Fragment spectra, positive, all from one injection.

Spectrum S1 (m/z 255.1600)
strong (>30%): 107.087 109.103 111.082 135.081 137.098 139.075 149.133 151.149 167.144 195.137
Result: Ion formula C14H23O4+; adduct and structure open. (p = 1.00). It comes off at 305 s.
Peak assignments: 107.087 = C8H11+; 109.103 = C8H13+; 111.082 = C7H11O+; 135.081 = C9H11O+; 139.075 = C8H11O2+; 149.133 = C11H17+; 151.149 = C11H19+; 167.144 = C11H19O+ (loss of C3H4O3); 195.137 = C12H19O2+ (loss of C2H4O2)

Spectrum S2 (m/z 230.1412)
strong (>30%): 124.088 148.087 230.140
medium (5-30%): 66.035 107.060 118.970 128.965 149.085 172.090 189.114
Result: Ion formula C12H16N5+; adduct and structure open. (p = 1.00). It comes off at 734 s.
Peak assignments: 66.035 = C4H4N+; 107.060 = C6H7N2+; 124.088 = C6H10N3+; 148.087 = C8H10N3+ (loss of C4H6N2); 189.114 = C10H13N4+ (loss of C2H3N); 230.140 = C12H16N5+ precursor

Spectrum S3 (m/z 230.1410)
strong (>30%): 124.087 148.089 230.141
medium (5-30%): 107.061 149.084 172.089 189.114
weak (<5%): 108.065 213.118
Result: Ion formula C12H16N5+; adduct and structure open. Class: Diazines. (p = 1.00). It comes off at 733 s.
Peak assignments: 107.061 = C6H7N2+; 124.087 = C6H10N3+; 148.089 = C8H10N3+ (loss of C4H6N2); 189.114 = C10H13N4+ (loss of C2H3N); 230.141 = C12H16N5+ precursor

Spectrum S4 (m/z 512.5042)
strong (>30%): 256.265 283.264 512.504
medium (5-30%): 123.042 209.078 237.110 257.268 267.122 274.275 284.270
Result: Ion formula C32H66NO3+; adduct and structure open. (p = 0.94). It comes off at 545 s.
Peak assignments: 256.265 = C16H34NO+; 274.275 = C16H36NO2+; 283.264 = C18H35O2+; 512.504 = C32H66NO3+ precursor

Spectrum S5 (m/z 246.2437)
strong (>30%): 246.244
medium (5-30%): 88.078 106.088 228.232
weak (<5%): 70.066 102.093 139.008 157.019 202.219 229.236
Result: Ion formula C14H32NO2+; adduct and structure open. (p = 1.00). It comes off at 279 s.
Peak assignments: 202.219 = C12H28NO+ (loss of C2H4O); 228.232 = C14H30NO+ (loss of H2O); 246.244 = C14H32NO2+ precursor

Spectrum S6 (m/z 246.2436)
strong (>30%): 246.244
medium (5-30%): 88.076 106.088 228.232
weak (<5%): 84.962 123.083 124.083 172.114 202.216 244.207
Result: Ion formula C14H32NO2+; adduct and structure open. (p = 1.00). It comes off at 277 s.
Peak assignments: 202.216 = C12H28NO+ (loss of C2H4O); 228.232 = C14H30NO+ (loss of H2O); 246.244 = C14H32NO2+ precursor

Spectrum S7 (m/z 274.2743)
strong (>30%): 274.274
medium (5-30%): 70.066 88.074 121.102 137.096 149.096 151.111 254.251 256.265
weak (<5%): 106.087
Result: Ion formula C16H36NO2+; adduct and structure open. (p = 1.00). It comes off at 583 s.
Peak assignments: 121.102 = C9H13+; 256.265 = C16H34NO+ (loss of H2O); 274.274 = C16H36NO2+ precursor

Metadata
Instrument: maXis
Study design: Fecal metabolomics of mice to study how APE1 protects the digestive tract from DNA damage initiated by bacterial infection. Mouse groups (wild type, heterozygous, and other genotypes) were sampled at several weeks.
Sample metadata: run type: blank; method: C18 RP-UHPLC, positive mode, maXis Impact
Title: SEED Mouse Fecal
Tags: mouse, fecal, SEED
